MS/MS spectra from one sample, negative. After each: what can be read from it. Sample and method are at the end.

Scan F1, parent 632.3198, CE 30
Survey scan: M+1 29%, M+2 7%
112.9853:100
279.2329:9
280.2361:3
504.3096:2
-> Composition C28H52NNaO11P-; not identified further. Another ion of the same compound would help confirm this. Eluted at 2.3 min.
Peak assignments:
- 279.2329 C18H31O2-
- 112.9853 C2H2NaO4-

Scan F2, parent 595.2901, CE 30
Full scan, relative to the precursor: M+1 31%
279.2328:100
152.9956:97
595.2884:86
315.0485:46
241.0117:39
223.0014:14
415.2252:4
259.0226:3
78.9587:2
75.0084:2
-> Fragments are those of a lysophosphatidylinositol. Mass fits LPI 18:2, C27H49O12P, as [M-H]-. Eluted at 2.3 min.
Peak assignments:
- 595.2884 C27H48O12P- (precursor)
- 315.0485 C9H16O10P-
- 279.2328 C18H31O2-
- 241.0117 C6H10O8P-
- 223.0014 C6H8O7P-
- 152.9956 C3H6O5P-

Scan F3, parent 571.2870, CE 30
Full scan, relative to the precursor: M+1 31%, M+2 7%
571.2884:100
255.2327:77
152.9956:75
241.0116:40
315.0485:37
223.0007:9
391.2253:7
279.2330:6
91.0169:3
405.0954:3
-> Level 3: LPI 16:0 | C25H49O12P | [M-H]-. Eluted at 2.3 min.
Peak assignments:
- 571.2884 C25H48O12P- (precursor)
- 391.2253 C19H36O6P-
- 315.0485 C9H16O10P-
- 255.2327 C16H31O2-
- 241.0116 C6H10O8P-
- 223.0007 C6H8O7P-
- 152.9956 C3H6O5P-

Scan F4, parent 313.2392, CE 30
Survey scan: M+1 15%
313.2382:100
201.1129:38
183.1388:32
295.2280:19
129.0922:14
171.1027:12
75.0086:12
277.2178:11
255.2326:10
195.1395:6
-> Composition C18H33O4-; not identified further. Likely class: Fatty Acyls. Eluted at 2.4 min.
Peak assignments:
- 313.2382 C18H33O4- (precursor)
- 295.2280 C18H31O3-
- 277.2178 C18H29O2-
- 255.2326 C16H31O2-
- 201.1129 C10H17O4-
- 195.1395 C12H19O2-
- 183.1388 C11H19O2-
- 171.1027 C9H15O3-
- 129.0922 C7H13O2-
- 75.0086 C2H3O3-

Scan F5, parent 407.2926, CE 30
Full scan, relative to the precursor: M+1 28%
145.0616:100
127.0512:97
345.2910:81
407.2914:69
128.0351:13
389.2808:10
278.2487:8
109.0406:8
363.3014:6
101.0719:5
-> Composition C23H39N2O4-; not identified further. Likely class: Carboxylic acids and derivatives. Eluted at 2.4 min.
Peak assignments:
- 407.2914 C23H39N2O4- (precursor)
- 389.2808 C23H37N2O3-
- 363.3014 C22H39N2O2-
- 345.2910 C22H37N2O-
- 278.2487 C18H32NO-
- 145.0616 C5H9N2O3-
- 128.0351 C5H6NO3-
- 127.0512 C5H7N2O2-
- 109.0406 C5H5N2O-
- 101.0719 C4H9N2O-

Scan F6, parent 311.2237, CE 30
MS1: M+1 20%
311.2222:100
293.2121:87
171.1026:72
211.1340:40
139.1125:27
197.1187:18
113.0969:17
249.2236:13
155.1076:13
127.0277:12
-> Composition C18H31O4-; not identified further. Likely class: Fatty Acyls. Possibly formed in the source. Eluted at 2.4 min.
Peak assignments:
- 311.2222 C18H31O4- (precursor)
- 293.2121 C18H29O3-
- 211.1340 C12H19O3-
- 197.1187 C11H17O3-
- 171.1026 C9H15O3-
- 155.1076 C9H15O2-
- 139.1125 C9H15O-
- 113.0969 C7H13O-

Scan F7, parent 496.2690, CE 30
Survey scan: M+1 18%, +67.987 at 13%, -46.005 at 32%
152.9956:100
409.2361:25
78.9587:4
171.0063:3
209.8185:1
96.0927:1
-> Composition C22H43NO9P-; not identified further. Likely class: Glycerophospholipids. Eluted at 2.4 min.
Peak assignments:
- 409.2361 C19H38O7P-
- 152.9956 C3H6O5P-
- 78.9587 O3P-

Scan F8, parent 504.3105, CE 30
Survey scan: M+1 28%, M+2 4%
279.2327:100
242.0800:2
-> C25H47NO7P-; most likely C25H48NO7P as [M-H]-. No structure assigned. Likely class: Glycerophospholipids. Eluted at 2.4 min.
Possible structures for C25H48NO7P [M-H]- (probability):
- CCCCCC=CCC=CCCCCCCCC(=O)OCC(O)COP(=O)(O)OCCN(C)C (in silico) 0.13
- CCCCCC=CCC=CCCCCCCCC(=O)OC(CO)COP(=O)(O)OCCN(C)C 0.13
- none of these 0.74
Peak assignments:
- 279.2327 C18H31O2-

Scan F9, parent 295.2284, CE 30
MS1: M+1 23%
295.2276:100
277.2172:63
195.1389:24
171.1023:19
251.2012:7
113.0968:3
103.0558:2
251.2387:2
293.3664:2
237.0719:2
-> Composition C18H31O3-; not identified further. Likely class: Fatty Acyls. Eluted at 2.4 min.
Peak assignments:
- 295.2276 C18H31O3- (precursor)
- 277.2172 C18H29O2-
- 251.2012 C16H27O2-
- 195.1389 C12H19O2-
- 171.1023 C9H15O3-
- 113.0968 C7H13O-

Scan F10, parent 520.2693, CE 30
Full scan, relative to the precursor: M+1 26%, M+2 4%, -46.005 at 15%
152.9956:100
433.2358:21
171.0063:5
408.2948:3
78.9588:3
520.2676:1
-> Composition C24H43NO9P-; not identified further. Likely class: Glycerophospholipids. Eluted at 2.4 min.
Peak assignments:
- 520.2676 C24H43NO9P- (precursor)
- 433.2358 C21H38O7P-
- 171.0063 C3H8O6P-
- 152.9956 C3H6O5P-

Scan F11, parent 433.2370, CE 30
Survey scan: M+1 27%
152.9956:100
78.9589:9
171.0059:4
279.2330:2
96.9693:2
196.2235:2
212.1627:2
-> Composition C21H38O7P-; not identified further. Likely class: Glycerophospholipids. Eluted at 2.4 min.
Peak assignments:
- 152.9956 C3H6O5P-
- 78.9589 O3P-

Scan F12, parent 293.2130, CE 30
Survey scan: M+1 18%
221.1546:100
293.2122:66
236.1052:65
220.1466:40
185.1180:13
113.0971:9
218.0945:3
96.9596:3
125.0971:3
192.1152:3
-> C18H29O3-; most likely C18H30O3 as [M-H]-. No structure assigned. Likely class: Fatty Acyls. Eluted at 2.4 min.
Peak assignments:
- 293.2122 C18H29O3- (precursor)
- 221.1546 C14H21O2-
- 220.1466 C14H20O2-•
- 185.1180 C10H17O3-
- 113.0971 C7H13O-

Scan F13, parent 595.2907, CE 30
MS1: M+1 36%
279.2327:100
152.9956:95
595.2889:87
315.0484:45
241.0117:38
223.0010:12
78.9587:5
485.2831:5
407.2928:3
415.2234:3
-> Fragments are those of a lysophosphatidylinositol. Mass fits LPI 18:2, C27H49O12P, as [M-H]-. Double-bond position and branching are not determined. Eluted at 2.5 min.
Peak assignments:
- 595.2889 C27H48O12P- (precursor)
- 315.0484 C9H16O10P-
- 279.2327 C18H31O2-
- 241.0117 C6H10O8P-
- 223.0010 C6H8O7P-
- 152.9956 C3H6O5P-
- 78.9587 O3P-

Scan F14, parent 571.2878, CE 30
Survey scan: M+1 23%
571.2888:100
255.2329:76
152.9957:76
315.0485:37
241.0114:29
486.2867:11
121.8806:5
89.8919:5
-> Lipid: LPI 16:0 (C25H49O12P, [M-H]-). The spectrum gives chain length, not branching or attachment site. Eluted at 2.5 min.
Peak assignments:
- 571.2888 C25H48O12P- (precursor)
- 315.0485 C9H16O10P-
- 255.2329 C16H31O2-
- 241.0114 C6H10O8P-
- 152.9957 C3H6O5P-

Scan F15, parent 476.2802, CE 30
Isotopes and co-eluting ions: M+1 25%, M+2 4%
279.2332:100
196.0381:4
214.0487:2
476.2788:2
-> C23H43NO7P-; most likely C23H44NO7P as [M-H]-. No structure assigned. Likely class: Glycerophospholipids. Eluted at 2.5 min.
Peak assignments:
- 476.2788 C23H43NO7P- (precursor)
- 279.2332 C18H31O2-

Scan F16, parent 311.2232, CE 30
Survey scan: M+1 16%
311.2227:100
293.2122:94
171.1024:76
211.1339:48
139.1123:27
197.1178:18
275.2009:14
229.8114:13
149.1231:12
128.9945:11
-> Composition C18H31O4-; not identified further. Possibly formed in the source. Eluted at 2.5 min.
Peak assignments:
- 311.2227 C18H31O4- (precursor)
- 293.2122 C18H29O3-
- 275.2009 C18H27O2-
- 211.1339 C12H19O3-
- 197.1178 C11H17O3-
- 171.1024 C9H15O3-
- 139.1123 C9H15O-

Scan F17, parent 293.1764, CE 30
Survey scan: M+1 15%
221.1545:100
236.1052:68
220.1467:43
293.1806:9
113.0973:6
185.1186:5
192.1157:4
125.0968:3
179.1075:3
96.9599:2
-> The ion is best explained as C17H25O4-. Eluted at 2.5 min.
Peak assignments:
- 236.1052 C13H16O4-•
- 221.1545 C14H21O2-
- 220.1467 C14H20O2-•
- 185.1186 C10H17O3-
- 113.0973 C7H13O-

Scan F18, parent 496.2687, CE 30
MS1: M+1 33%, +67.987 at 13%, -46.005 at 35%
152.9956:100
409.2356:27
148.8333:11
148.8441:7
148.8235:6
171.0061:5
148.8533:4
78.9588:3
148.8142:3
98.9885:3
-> Composition C22H43NO9P-; not identified further. Likely class: Glycerophospholipids. Eluted at 2.5 min.
Peak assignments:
- 409.2356 C19H38O7P-
- 171.0061 C3H8O6P-
- 152.9956 C3H6O5P-

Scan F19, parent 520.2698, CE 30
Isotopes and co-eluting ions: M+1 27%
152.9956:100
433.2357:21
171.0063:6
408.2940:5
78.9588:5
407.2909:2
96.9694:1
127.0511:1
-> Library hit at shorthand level: LPS 18:2 | C24H44NO9P | [M-H]-. The chain is known only by its carbons and double bonds. Compound class: lysophosphatidylserine. Eluted at 2.5 min.
Peak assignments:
- 433.2357 C21H38O7P-
- 171.0063 C3H8O6P-
- 152.9956 C3H6O5P-
- 96.9694 H2O4P-
- 78.9588 O3P-

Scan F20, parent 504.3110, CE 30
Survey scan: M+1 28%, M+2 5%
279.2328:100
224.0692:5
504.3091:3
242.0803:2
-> C25H47NO7P-; most likely C25H48NO7P as [M-H]-. No structure assigned. Likely class: Glycerophospholipids. Eluted at 2.5 min.
Possible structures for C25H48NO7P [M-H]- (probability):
- CCCCCC=CCC=CCCCCCCCC(=O)OCC(O)COP(=O)(O)OCCN(C)C (in silico) 0.13
- CCCCCC=CCC=CCCCCCCCC(=O)OC(CO)COP(=O)(O)OCCN(C)C 0.13
- none of these 0.74
Peak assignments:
- 504.3091 C25H47NO7P- (precursor)
- 279.2328 C18H31O2-
- 224.0692 C7H15NO5P-

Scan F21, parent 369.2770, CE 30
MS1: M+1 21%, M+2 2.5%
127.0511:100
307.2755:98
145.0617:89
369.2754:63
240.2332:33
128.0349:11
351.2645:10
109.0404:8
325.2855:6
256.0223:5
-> C20H37N2O4-; most likely C20H38N2O4 as [M-H]-. No structure assigned. Likely class: Carboxylic acids and derivatives. Eluted at 2.5 min.
Possible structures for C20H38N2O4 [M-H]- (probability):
- 5-amino-5-oxo-2-(pentadecanoylamino)pentanoic acid, CCCCCCCCCCCCCCC(=O)NC(CCC(N)=O)C(=O)O (in silico) 0.17
- none of these 0.83
Peak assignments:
- 369.2754 C20H37N2O4- (precursor)
- 351.2645 C20H35N2O3-
- 325.2855 C19H37N2O2-
- 307.2755 C19H35N2O-
- 240.2332 C15H30NO-
- 145.0617 C5H9N2O3-
- 128.0349 C5H6NO3-
- 127.0511 C5H7N2O2-
- 109.0404 C5H5N2O-

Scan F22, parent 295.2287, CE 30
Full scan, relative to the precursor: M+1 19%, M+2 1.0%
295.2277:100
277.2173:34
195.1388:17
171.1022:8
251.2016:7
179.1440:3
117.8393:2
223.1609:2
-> Composition C18H31O3-; not identified further. Likely class: Fatty Acyls. Eluted at 2.5 min.
Peak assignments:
- 295.2277 C18H31O3- (precursor)
- 277.2173 C18H29O2-
- 251.2016 C16H27O2-
- 195.1388 C12H19O2-
- 179.1440 C12H19O-
- 171.1022 C9H15O3-

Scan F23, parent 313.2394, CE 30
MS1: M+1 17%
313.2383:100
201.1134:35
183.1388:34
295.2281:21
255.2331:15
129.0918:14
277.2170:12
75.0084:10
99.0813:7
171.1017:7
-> Composition C18H33O4-; not identified further. Likely class: Fatty Acyls. Eluted at 2.5 min.
Peak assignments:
- 313.2383 C18H33O4- (precursor)
- 295.2281 C18H31O3-
- 277.2170 C18H29O2-
- 255.2331 C16H31O2-
- 201.1134 C10H17O4-
- 183.1388 C11H19O2-
- 171.1017 C9H15O3-
- 129.0918 C7H13O2-
- 99.0813 C6H11O-
- 75.0084 C2H3O3-

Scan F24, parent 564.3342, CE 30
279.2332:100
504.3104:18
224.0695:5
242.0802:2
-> C27H51NO9P-; most likely C26H50NO7P as [M+HCOO]-. No structure assigned. Likely class: Glycerophospholipids. Eluted at 2.5 min.
Peak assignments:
- 504.3104 C25H47NO7P-
- 279.2332 C18H31O2-
- 224.0695 C7H15NO5P-

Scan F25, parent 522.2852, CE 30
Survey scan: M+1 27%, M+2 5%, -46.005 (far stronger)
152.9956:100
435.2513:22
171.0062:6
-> Composition C24H45NO9P-; not identified further. Likely class: Glycerophospholipids. Eluted at 2.6 min.
Peak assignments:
- 435.2513 C21H40O7P-
- 171.0062 C3H8O6P-
- 152.9956 C3H6O5P-

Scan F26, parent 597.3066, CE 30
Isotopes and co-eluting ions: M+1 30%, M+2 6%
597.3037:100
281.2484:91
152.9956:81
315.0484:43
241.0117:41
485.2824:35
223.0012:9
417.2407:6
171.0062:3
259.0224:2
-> Level 3: LPI 18:1 | C27H51O12P | [M-H]-. Eluted at 2.6 min.
Peak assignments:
- 597.3037 C27H50O12P- (precursor)
- 417.2407 C21H38O6P-
- 315.0484 C9H16O10P-
- 281.2484 C18H33O2-
- 241.0117 C6H10O8P-
- 223.0012 C6H8O7P-
- 152.9956 C3H6O5P-

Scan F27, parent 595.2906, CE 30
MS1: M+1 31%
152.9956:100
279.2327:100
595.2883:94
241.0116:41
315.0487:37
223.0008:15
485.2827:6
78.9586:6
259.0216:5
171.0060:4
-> LPI 18:2, C27H49O12P, [M-H]-; lysophosphatidylinositol by its class-specific fragments. Eluted at 2.6 min.
Peak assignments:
- 595.2883 C27H48O12P- (precursor)
- 315.0487 C9H16O10P-
- 279.2327 C18H31O2-
- 259.0216 C6H12O9P-
- 241.0116 C6H10O8P-
- 223.0008 C6H8O7P-
- 171.0060 C3H8O6P-
- 152.9956 C3H6O5P-
- 78.9586 O3P-

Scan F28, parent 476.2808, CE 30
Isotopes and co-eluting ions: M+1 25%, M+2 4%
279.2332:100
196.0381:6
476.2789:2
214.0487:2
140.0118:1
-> C23H43NO7P-; most likely C23H44NO7P as [M-H]-. No structure assigned. Likely class: Glycerophospholipids. Eluted at 2.6 min.
Peak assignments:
- 476.2789 C23H43NO7P- (precursor)
- 279.2332 C18H31O2-
- 196.0381 C5H11NO5P-

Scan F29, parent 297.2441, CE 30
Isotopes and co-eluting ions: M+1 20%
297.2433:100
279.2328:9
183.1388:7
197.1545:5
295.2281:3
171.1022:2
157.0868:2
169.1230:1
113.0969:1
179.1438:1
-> Level 3: related to FA 18:2;O, with +H2 (+2.0157 Da). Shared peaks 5, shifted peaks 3. That gives C18H34O3 ([M-H]-). Most simply two more hydrogens (a reduced form), position undetermined. Treat the relationship as a lead only. Eluted at 2.6 min.
Peak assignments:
- 297.2433 C18H33O3- (precursor)
- 279.2328 C18H31O2-
- 197.1545 C12H21O2-
- 183.1388 C11H19O2-
- 179.1438 C12H19O-
- 171.1022 C9H15O3-
- 169.1230 C10H17O2-
- 113.0969 C7H13O-

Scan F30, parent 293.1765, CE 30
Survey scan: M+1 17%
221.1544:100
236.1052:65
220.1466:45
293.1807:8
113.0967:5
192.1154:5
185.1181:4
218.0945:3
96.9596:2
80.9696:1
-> Best formula C15H22O2 as [M+CH3COO]-; not identified further. Eluted at 2.6 min.
Peak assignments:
- 236.1052 C13H16O4-•
- 221.1544 C14H21O2-
- 220.1466 C14H20O2-•
- 113.0967 C7H13O-

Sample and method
Species: Helicoverpa armigera
Instrument: Thermo Fusion Tribrid Orbitrap
Material: whole larvae
Treatment: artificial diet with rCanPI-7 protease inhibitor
Medium: artificial diet
Method: negative mode
Time: early response (0.5-6 h)
Sample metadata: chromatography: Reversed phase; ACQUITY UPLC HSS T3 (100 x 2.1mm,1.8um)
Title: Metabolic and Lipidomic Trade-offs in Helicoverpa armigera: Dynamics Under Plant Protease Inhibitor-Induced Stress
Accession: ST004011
